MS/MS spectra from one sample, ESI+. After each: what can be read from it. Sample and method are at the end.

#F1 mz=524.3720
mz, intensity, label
57.071, 6, C4H9+
59.061, 12, 
60.082, 6, C3H10N+
67.055, 5, C5H7+
69.071, 4, C5H9+
81.071, 7, C6H9+
83.086, 5, C6H11+
86.097, 25, C5H12N+
92.022, 6, 
93.070, 2, 
95.086, 7, C7H11+
97.102, 4, C7H13+
101.060, 7, C5H9O2+
104.107, 69, C5H14NO+
109.102, 5, C8H13+
111.044, 2, 
125.000, 11, C2H6O4P+
184.073, 100, C5H15NO4P+
505.423, 4, 
506.359, 5, 
524.366, 43, 
-> lysophosphatidylcholine; LPC 18:0; C26H54NO7P; [M+H]+. Retention 6.8 min.

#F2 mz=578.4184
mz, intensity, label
60.082, 6, C3H10N+
67.055, 6, C5H7+
69.071, 7, C5H9+
81.070, 17, C6H9+
83.086, 8, C6H11+
86.097, 27, C5H12N+
95.086, 8, C7H11+
97.101, 2, 
104.107, 85, C5H14NO+
105.070, 6, C8H9+
107.086, 2, 
109.102, 3, 
119.086, 6, C9H11+
121.101, 6, C9H13+
123.117, 8, C9H15+
125.000, 15, C2H6O4P+
147.117, 19, C11H15+
165.127, 9, C11H17O+
184.073, 100, C5H15NO4P+
560.406, 7, 
578.415, 55, C30H61NO7P+ (precursor)
-> lysophosphatidylcholine; LPC 22:1; C30H60NO7P; [M+H]+. Double-bond position and branching are not determined. Retention 6.3 min.

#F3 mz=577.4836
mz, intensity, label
55.055, 21, C4H7+
57.071, 16, C4H9+
59.061, 46, 
67.055, 56, C5H7+
69.071, 72, C5H9+
71.086, 16, C5H11+
79.055, 24, C6H7+
81.071, 100, C6H9+
83.086, 38, C6H11+
92.020, 12, 
93.070, 49, C7H9+
95.086, 85, C7H11+
97.065, 24, C6H9O+
97.102, 46, C7H13+
105.070, 17, C8H9+
107.086, 28, C8H11+
109.102, 25, C8H13+
111.117, 17, C8H15+
119.086, 20, C9H11+
121.101, 75, C9H13+
123.117, 19, C9H15+
133.102, 14, C10H13+
135.117, 18, C10H15+
137.133, 16, C10H17+
139.112, 58, C9H15O+
147.117, 13, C11H15+
161.133, 17, C12H17+
203.128, 48, C10H19O4+
279.231, 14, 
375.363, 31, C26H47O+
382.442, 12, 
391.357, 15, 
435.348, 14, C27H47O4+
541.458, 17, 
558.457, 16, 
559.473, 72, C36H63O4+ (H2O lost)
-> Ion formula C36H65O5+; adduct and structure open. Class: Fatty Acyls. Retention 6.8 min.

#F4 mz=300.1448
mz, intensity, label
57.071, 5, C4H9+
58.066, 2, C3H8N+
59.971, 1, 
67.055, 2, C5H7+
69.071, 2, C5H9+
71.086, 5, C5H11+
81.070, 5, C6H9+
83.086, 2, C6H11+
89.060, 5, C4H9O2+
93.058, 2, C6H7N+•
95.086, 6, C7H11+
97.102, 3, C7H13+
106.066, 20, C7H8N+
109.101, 4, C8H13+
133.101, 2, C10H13+
141.128, 2, C9H17O+
245.226, 2, 
259.067, 1, 
282.136, 5, C14H20NO5+ (H2O lost)
300.145, 100, C14H22NO6+ (precursor)
-> C14H22NO6+ fits the precursor and fragments; [M+H]+ of C14H21NO6. Structure not assigned. Retention 6.0 min.

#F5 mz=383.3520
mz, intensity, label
57.071, 8, C4H9+
67.055, 15, C5H7+
69.071, 6, C5H9+
71.086, 3, 
81.071, 8, C6H9+
92.021, 4, 
95.086, 5, C7H11+
109.102, 100, C8H13+
127.112, 7, C8H15O+
268.300, 10, 
354.372, 4, 
-> Likely formula C24H46O3 ([M+H]+, ion C24H47O3+). Retention 6.6 min.

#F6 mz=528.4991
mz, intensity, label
57.071, 54, C4H9+
59.061, 62, 
60.082, 100, 
61.085, 5, 
69.070, 6, C5H9+
71.086, 93, C5H11+
81.070, 7, C6H9+
83.086, 5, C6H11+
85.102, 41, C6H13+
95.086, 5, C7H11+
101.060, 24, C5H9O2+
103.100, 5, 
107.086, 5, C8H11+
111.044, 37, C6H7O2+
129.055, 29, C6H9O3+
147.065, 21, C6H11O4+
175.913, 6, 
179.145, 5, C12H19O+
242.285, 7, C16H36N+
311.258, 32, 
329.268, 7, 
389.297, 6, 
511.464, 10, 
-> Ion formula C32H66NO4+; adduct and structure open. Class: Fatty Acyls. Retention 6.2 min.

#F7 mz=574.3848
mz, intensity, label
57.071, 3, C4H9+
59.061, 2, 
60.082, 2, C3H10N+
69.071, 3, 
71.086, 2, C5H11+
81.071, 3, 
86.097, 24, C5H12N+
92.023, 6, 
95.086, 3, C7H11+
104.107, 100, C5H14NO+
146.982, 21, C2H5NaO4P+
369.335, 3, 
471.284, 2, 
515.312, 54, C25H49NaO7P+ (C3H9N lost)
516.319, 6, 
538.332, 2, 
555.434, 2, 
574.382, 65, C28H58NNaO7P+ (precursor)
-> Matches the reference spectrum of LPC 20:0: C28H58NO7P, ion [M+Na]+. Branching and the place of the chain on the backbone are not determined. Belongs to lysophosphatidylcholine. Retention 6.3 min.

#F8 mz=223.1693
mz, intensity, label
58.066, 24, 
60.082, 4, 
64.928, 3, 
67.055, 18, C5H7+
79.055, 28, C6H7+
81.071, 17, C6H9+
91.055, 24, C7H7+
92.023, 15, 
93.070, 100, C7H9+
95.086, 27, C7H11+
98.976, 3, 
100.132, 3, 
107.086, 49, C8H11+
109.101, 19, C8H13+
116.968, 14, 
117.070, 5, C9H9+
119.049, 18, C8H7O+
121.065, 32, C8H9O+
121.102, 30, C9H13+
131.086, 13, 
135.044, 4, 
135.080, 30, C9H11O+ (C5H12O lost)
135.117, 3, 
145.101, 4, C11H13+ (C3H10O2 lost)
149.023, 22, 
149.096, 22, C10H13O+ (C4H10O lost)
153.091, 8, C9H13O2+ (C5H10 lost)
163.039, 6, 
163.148, 56, C12H19+ (C2H4O2 lost)
165.055, 33, 
167.106, 5, 
177.163, 6, 
178.122, 15, 
187.148, 7, C14H19+ (2 H2O lost)
205.159, 20, C14H21O+ (H2O lost)
223.170, 14, C14H23O2+ (precursor)
-> Ion formula C14H23O2+; adduct and structure open. Retention 6.2 min.

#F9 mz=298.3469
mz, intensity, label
55.055, 2, C4H7+
57.071, 21, C4H9+
67.055, 4, 
69.071, 6, C5H9+
71.086, 20, C5H11+
79.055, 1, 
81.070, 6, 
83.086, 5, C6H11+
85.102, 12, C6H13+
92.018, 1, 
92.024, 2, 
93.070, 1, 
95.086, 5, 
97.102, 3, C7H13+
107.086, 1, 
109.101, 3, 
120.116, 1, 
121.101, 1, 
123.117, 1, 
125.097, 1, 
135.117, 1, 
149.133, 1, 
161.132, 1, 
179.143, 1, 
217.018, 3, 
224.092, 1, 
238.999, 1, 
245.228, 1, 
254.284, 12, 
255.287, 5, 
256.263, 1, 
263.236, 1, 
274.968, 1, 
279.232, 4, 
280.234, 2, 
298.347, 100, C20H44N+ (precursor)
-> Ion formula C20H44N+; adduct and structure open. Retention 6.8 min.

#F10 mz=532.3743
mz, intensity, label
59.061, 3, 
60.082, 2, 
71.074, 3, 
86.097, 31, C5H12N+
104.107, 100, C5H14NO+
146.982, 10, C2H5NaO4P+
473.300, 88, 
474.305, 7, 
491.310, 3, 
532.374, 88, C26H56NNaO6P+ (precursor)
-> Lipid LPC O-18:0 (C26H56NO6P, [M+Na]+), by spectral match. (ether lysophosphatidylcholine). Retention 5.7 min.

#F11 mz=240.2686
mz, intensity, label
55.055, 5, C4H7+
57.071, 4, C4H9+
58.066, 1, C3H8N+
67.055, 1, C5H7+
69.071, 11, C5H9+
71.086, 1, C5H11+
77.999, 1, 
79.996, 1, 
83.086, 11, C6H11+
84.109, 1, 
85.101, 1, C6H13+
89.060, 1, 
90.977, 1, 
92.020, 3, 
97.102, 6, C7H13+
98.976, 4, 
104.993, 1, 
116.986, 1, 
140.002, 1, 
158.012, 1, 
212.829, 1, 
240.268, 100, C16H34N+ (precursor)
-> Ion formula C16H34N+; adduct and structure open. Retention 6.3 min.

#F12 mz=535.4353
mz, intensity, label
55.055, 23, C4H7+
57.071, 13, C4H9+
59.061, 26, 
67.055, 42, C5H7+
69.071, 29, C5H9+
71.086, 12, C5H11+
79.055, 15, C6H7+
81.070, 53, C6H9+
83.050, 25, C5H7O+
83.086, 24, C6H11+
93.071, 19, C7H9+
95.086, 48, C7H11+
97.065, 18, C6H9O+
97.101, 20, C7H13+
105.070, 16, C8H9+
107.086, 16, C8H11+
109.102, 28, C8H13+
111.044, 86, C6H7O2+
115.076, 34, C6H11O2+
119.086, 16, C9H11+
121.102, 19, C9H13+
123.117, 7, C9H15+
129.055, 17, C6H9O3+
133.101, 16, C10H13+
143.070, 28, C7H11O3+
147.117, 13, C11H15+
161.081, 11, C7H13O4+
163.148, 10, C12H19+
277.216, 16, C18H29O2+
279.235, 9, 
299.061, 11, 
467.388, 11, 
485.399, 13, 
493.325, 13, 
517.426, 32, C33H57O4+ (H2O lost)
535.440, 100, C33H59O5+ (precursor)
-> The ion is best explained as C33H59O5+. Retention 6.7 min.

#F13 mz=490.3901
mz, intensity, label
67.055, 2, 
81.071, 3, 
83.086, 18, C6H11+
86.097, 2, 
88.076, 33, C4H10NO+
93.071, 2, 
95.086, 3, 
100.113, 100, C6H14N+
101.116, 2, 
131.103, 2, 
195.037, 2, 
259.309, 2, 
404.329, 2, 
-> Ion formula C30H52NO4+; adduct and structure open. Class: Steroids and steroid derivatives. Retention 6.4 min.

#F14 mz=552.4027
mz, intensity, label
60.082, 8, C3H10N+
67.055, 3, 
69.071, 2, 
81.071, 4, C6H9+
86.097, 28, C5H12N+
95.086, 4, C7H11+
104.107, 78, C5H14NO+
105.070, 4, 
107.086, 3, 
119.086, 5, C9H11+
121.102, 4, 
125.000, 10, C2H6O4P+
133.101, 4, 
145.102, 4, C11H13+
159.117, 3, 
184.073, 100, C5H15NO4P+
534.393, 8, C28H57NO6P+ (H2O lost)
552.403, 48, C28H59NO7P+ (precursor)
-> lysophosphatidylcholine; LPC 20:0; C28H58NO7P; [M+H]+. Retention 6.5 min.

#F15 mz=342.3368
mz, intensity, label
57.071, 19, C4H9+
58.911, 3, 
62.061, 75, C2H8NO+
64.945, 3, 
67.055, 4, C5H7+
69.070, 9, C5H9+
71.086, 20, C5H11+
81.071, 6, C6H9+
83.086, 6, C6H11+
85.102, 4, C6H13+
92.019, 10, 
95.086, 13, C7H11+
97.102, 7, C7H13+
109.101, 6, C8H13+
162.036, 3, 
204.766, 4, 
283.263, 68, 
299.258, 21, 
300.258, 5, 
301.139, 4, 
310.879, 4, 
325.309, 43, 
342.337, 100, C21H44NO2+ (precursor)
-> Fragments are those of a N-acylethanolamine. Mass fits NAE 19:0, C21H43NO2, as [M+H]+. The spectrum gives chain length, not branching or attachment site. Retention 6.2 min.

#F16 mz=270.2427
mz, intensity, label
55.055, 10, C4H7+
57.071, 7, C4H9+
58.066, 7, C3H8N+
67.055, 27, C5H7+
69.071, 22, C5H9+
71.050, 3, 
71.086, 8, C5H11+
76.076, 75, C3H10NO+
81.071, 43, C6H9+
83.086, 44, C6H11+
85.102, 6, C6H13+
93.070, 10, C7H9+
95.086, 100, C7H11+
97.065, 9, C6H9O+
97.102, 28, C7H13+
105.070, 6, C8H9+
107.086, 8, C8H11+
109.101, 69, C8H13+
111.081, 11, C7H11O+
111.117, 4, 
119.086, 13, C9H11+
121.101, 7, C9H13+
123.117, 9, C9H15+
133.101, 17, C10H13+
135.117, 10, C10H15+
137.096, 8, C9H13O+
147.117, 8, C11H15+
149.132, 7, 
151.148, 8, C11H19+
175.148, 75, C13H19+ (C3H13NO2 lost)
176.152, 4, 
193.158, 61, C13H21O+ (C3H11NO lost)
211.169, 28, C13H23O2+ (C3H9N lost)
226.253, 9, C15H32N+ (CO2 lost)
228.196, 87, 
229.179, 14, 
-> Ion formula C16H32NO2+; adduct and structure open. Retention 5.7 min.

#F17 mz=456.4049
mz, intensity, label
60.082, 11, C3H10N+
85.029, 100, C4H5O2+
95.086, 3, 
289.098, 3, 
345.161, 4, 
397.332, 3, 
401.225, 6, 
414.270, 4, 
456.404, 55, C27H54NO4+ (precursor)
-> CAR 20:0, C27H53NO4, [M+H]+; acylcarnitine by its class-specific fragments. Retention 6.1 min.

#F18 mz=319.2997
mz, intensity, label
55.055, 2, 
57.071, 3, C4H9+
67.055, 42, C5H7+
69.071, 11, C5H9+
71.086, 2, 
79.055, 6, C6H7+
81.071, 63, C6H9+
83.086, 10, C6H11+
90.865, 1, 
91.055, 2, 
92.024, 5, 
93.070, 10, C7H9+
95.086, 60, C7H11+
97.065, 2, 
97.102, 8, C7H13+
105.070, 2, 
107.086, 5, C8H11+
109.102, 35, C8H13+
111.117, 2, 
119.086, 2, 
121.101, 10, C9H13+
123.117, 22, C9H15+
133.101, 3, C10H13+
135.117, 10, C10H15+
137.132, 7, C10H17+
147.117, 3, C11H15+
149.132, 3, C11H17+
151.148, 2, 
161.131, 2, 
165.164, 2, 
175.147, 3, 
301.288, 15, 
307.974, 1, 
319.299, 100, C22H39O+ (precursor)
-> Ion formula C22H39O+; adduct and structure open. Class: Fatty Acyls. Retention 6.3 min.

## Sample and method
Species: Homo sapiens
MS platform: Q-Exactive MS
Study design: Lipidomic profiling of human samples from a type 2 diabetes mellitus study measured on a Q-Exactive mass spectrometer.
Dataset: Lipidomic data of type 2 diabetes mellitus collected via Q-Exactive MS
Keywords: metabolomics
Accession: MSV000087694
